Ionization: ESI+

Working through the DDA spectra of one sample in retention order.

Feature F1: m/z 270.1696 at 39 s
    81.0698, 1 (C6H9+)
    82.0650, 1 (C5H8N+)
    84.0806, 2 (C5H10N+)
    86.0598, 1 (C4H8NO+)
    93.0695, 1 (C7H9+)
    98.0960, 2 (C6H12N+)
    100.0753, 2 (C5H10NO+)
    103.0387, 1 (C4H7O3+)
    133.0856, 1
    140.1066, 1 (C8H14NO+)
    141.1017, 1
    156.1019, 1 (C8H14NO2+)
    166.1222, 1 (C10H16NO+)
    171.1122, 2
    192.1380, 1 (C12H18NO+ (loss of C2H6O3))
    196.1326, 2 (C11H18NO2+ (loss of C3H6O2))
    202.1067, 1 (C9H16NO4+ (loss of C5H8))
    206.0791, 1
    210.1123, 1 (C11H16NO3+ (loss of C3H8O))
    210.1481, 7 (C12H20NO2+ (loss of C2H4O2))
    212.1268, 1 (C11H18NO3+ (loss of C3H6O))
    224.0916, 1
    224.1613, 1
    234.0762, 1
    234.1120, 1
    234.1478, 2 (C14H20NO2+ (loss of 2 H2O))
    234.1845, 1
    238.1419, 2
    238.1786, 1
    252.0842, 2
    252.1225, 2
    252.1333, 1
    252.1590, 8 (C14H22NO3+ (loss of H2O))
    252.1950, 5
    253.1201, 1
    270.1698, 100 (C14H24NO4+ precursor)
Result: Composition C14H24NO4+; not identified further.

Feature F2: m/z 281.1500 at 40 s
    111.0437, 1
    119.0854, 1
    123.0791, 1
    147.0912, 10 (C9H11N2+)
    163.0862, 3 (C9H11N2O+)
    164.9200, 2
    165.0654, 1
    165.1019, 5 (C9H13N2O+)
    181.0967, 1 (C9H13N2O2+)
    191.1176, 1
    192.1015, 1
    193.0969, 1
    193.1334, 1 (C11H17N2O+ (loss of C3H4O3))
    195.1116, 1 (C10H15N2O2+ (loss of C4H6O2))
    207.1131, 1 (C11H15N2O2+ (loss of C3H6O2))
    217.0989, 1
    217.1336, 2 (C13H17N2O+ (loss of CH2O2 + H2O))
    219.1129, 1
    219.1476, 1
    221.0913, 1
    221.1281, 1
    227.1179, 1 (C14H15N2O+ (loss of 3 H2O))
    231.1116, 1
    235.1087, 1
    235.1438, 1 (C13H19N2O2+ (loss of CH2O2))
    237.1227, 1 (C12H17N2O3+ (loss of C2H4O))
    237.1604, 1
    245.0905, 1
    245.1277, 18 (C14H17N2O2+ (loss of 2 H2O))
    249.1226, 2 (C13H17N2O3+ (loss of CH4O))
    263.1037, 3
    263.1378, 23 (C14H19N2O3+ (loss of H2O))
    263.1768, 1
    264.0869, 1
    264.1205, 1
    281.1492, 100 (C14H21N2O4+ precursor)
Result: Composition C14H21N2O4+; not identified further.

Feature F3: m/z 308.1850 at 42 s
    80.9478, 2
    94.0648, 1 (C6H8N+)
    111.0436, 1 (C6H7O2+)
    124.0755, 1 (C7H10NO+)
    138.1273, 1 (C9H16N+)
    162.0909, 2 (C10H12NO+)
    164.9206, 1
    178.1582, 1 (C12H20N+)
    190.9880, 1
    248.1275, 1 (C14H18NO3+ (loss of C3H8O))
    250.1413, 1
    262.1446, 1
    262.1793, 1 (C16H24NO2+ (loss of CH2O2))
    264.1953, 1 (C16H26NO2+ (loss of CO2))
    272.1637, 1 (C17H22NO2+ (loss of 2 H2O))
    290.0967, 2
    290.1405, 2
    290.1744, 2 (C17H24NO3+ (loss of H2O))
    290.2094, 1
    291.1329, 2
    308.1843, 100 (C17H26NO4+ precursor)
Result: Composition C17H26NO4+; not identified further.
Ranked candidates for C17H25NO4 [M+H]+: CCC1C2OC(=O)C(C)C2C23CCN4CCCCC1(O2)C43O: 7%; CC(C)C1C2C(=O)OC1C13OCCN1CC1CCC2(O)C13C: 5%; other: 88%

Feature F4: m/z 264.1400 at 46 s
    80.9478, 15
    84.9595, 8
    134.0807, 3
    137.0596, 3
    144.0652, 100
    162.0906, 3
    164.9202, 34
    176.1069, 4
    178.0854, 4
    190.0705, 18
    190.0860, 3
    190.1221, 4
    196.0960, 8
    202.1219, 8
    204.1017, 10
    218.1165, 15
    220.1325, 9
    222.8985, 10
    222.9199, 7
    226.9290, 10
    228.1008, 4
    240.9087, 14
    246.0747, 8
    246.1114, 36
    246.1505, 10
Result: Unassigned.

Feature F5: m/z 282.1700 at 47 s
    80.0495, 2 (C5H6N+)
    93.0699, 1
    94.0651, 2 (C6H8N+)
    105.0697, 3 (C8H9+)
    107.0853, 3 (C8H11+)
    111.0802, 3 (C7H11O+)
    119.0854, 1
    131.0858, 2 (C10H11+)
    132.0805, 3 (C9H10N+)
    133.0649, 1
    149.0958, 10 (C10H13O+)
    151.0750, 11 (C9H11O2+)
    160.0753, 4
    176.1067, 3 (C11H14NO+)
    178.0858, 16 (C10H12NO2+)
    190.1222, 2 (C12H16NO+ (loss of C3H8O3))
    191.1061, 6 (C12H15O2+ (loss of C3H9NO2))
    194.1170, 13 (C11H16NO2+ (loss of C4H8O2))
    204.1024, 1
    206.0816, 2
    218.1163, 3 (C13H16NO2+ (loss of C2H8O2))
    220.0954, 1
    222.1110, 5 (C12H16NO3+ (loss of C3H8O))
    222.1472, 1
    224.0914, 16 (C11H14NO4+ (loss of C4H10))
    236.0917, 1
    236.1276, 34 (C13H18NO3+ (loss of C2H6O))
    237.1234, 1
    240.1221, 7 (C12H18NO4+ (loss of C3H6))
    246.1116, 2
    247.1319, 1
    264.0858, 3
    264.1198, 6
    264.1612, 2
    265.1176, 1
    282.1692, 100 (C15H24NO4+ precursor)
Result: Composition C15H24NO4+; not identified further.

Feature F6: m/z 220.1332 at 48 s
    128.0701, 1 (C6H10NO2+ (loss of C7H8))
    142.0861, 1 (C7H12NO2+ (loss of C6H6))
    174.0909, 1 (C11H12NO+ (loss of C2H6O))
    174.1272, 4 (C12H16N+ (loss of CH2O2))
    176.0809, 1
    202.1063, 1
    202.1221, 6 (C13H16NO+ (loss of H2O))
    220.1327, 100 (C13H18NO2+ precursor)
Result: C13H18NO2+; most likely C13H17NO2 as [M+H]+. No structure assigned.

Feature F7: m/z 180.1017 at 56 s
    84.9591, 1
    97.9906, 1
    116.0010, 1
    120.0805, 2 (C8H10N+ (loss of C2H4O2))
    121.0640, 1
    121.0883, 5
    124.0750, 1 (C7H10NO+ (loss of C3H4O))
    134.0598, 2 (C8H8NO+ (loss of C2H6O))
    134.0962, 5 (C9H12N+ (loss of CH2O2))
    136.0746, 1 (C8H10NO+ (loss of C2H4O))
    137.0811, 1
    138.0539, 1 (C7H8NO2+ (loss of C3H6))
    138.0912, 1
    148.0742, 1
    152.0704, 7 (C8H10NO2+ (loss of C2H4))
    152.1057, 1 (C9H14NO+ (loss of CO))
    162.0547, 3
    162.0909, 18 (C10H12NO+ (loss of H2O))
    162.1269, 1
    163.0607, 1
    180.1005, 100 (C10H14NO2+ precursor)
Result: C10H14NO2+; most likely C10H13NO2 as [M+H]+. No structure assigned.

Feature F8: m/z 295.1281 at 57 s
    95.0490, 2 (C6H7O+)
    99.0436, 1
    102.0910, 2 (C5H12NO+)
    105.0695, 1 (C8H9+)
    113.0592, 1
    119.0853, 1 (C9H11+)
    122.0712, 1
    123.0792, 2 (C8H11O+)
    135.0440, 1
    145.1009, 1
    146.0810, 2 (C6H12NO3+)
    188.1070, 1 (C12H14NO+)
    205.0971, 2 (C11H13N2O2+ (loss of C3H6O3))
    206.0810, 1 (C11H12NO3+ (loss of C3H7NO2))
    207.0764, 1 (C10H11N2O3+ (loss of C4H8O2))
    207.1123, 1 (C11H15N2O2+ (loss of C3H4O3))
    215.1169, 1 (C13H15N2O+ (loss of CH4O4))
    221.1269, 1
    231.1145, 4
    232.0962, 2 (C13H14NO3+ (loss of CH5NO2))
    233.0921, 2 (C12H13N2O3+ (loss of C2H6O2))
    233.1279, 3 (C13H17N2O2+ (loss of CH2O3))
    234.1121, 1 (C13H16NO3+ (loss of CH3NO2))
    235.1074, 2 (C12H15N2O3+ (loss of C2H4O2))
    249.0857, 2 (C12H13N2O4+ (loss of C2H6O))
    249.1239, 4
    251.1018, 2 (C12H15N2O4+ (loss of C2H4O))
    251.1379, 5 (C13H19N2O3+ (loss of CO2))
    259.0695, 2
    259.1068, 5 (C14H15N2O3+ (loss of 2 H2O))
    260.0905, 2 (C14H14NO4+ (loss of H2O + NH3))
    277.0809, 8
    277.1176, 20 (C14H17N2O4+ (loss of H2O))
    277.1537, 3
    278.1028, 4
    295.1290, 100 (C14H19N2O5+ precursor)
Result: Composition C14H19N2O5+; not identified further.
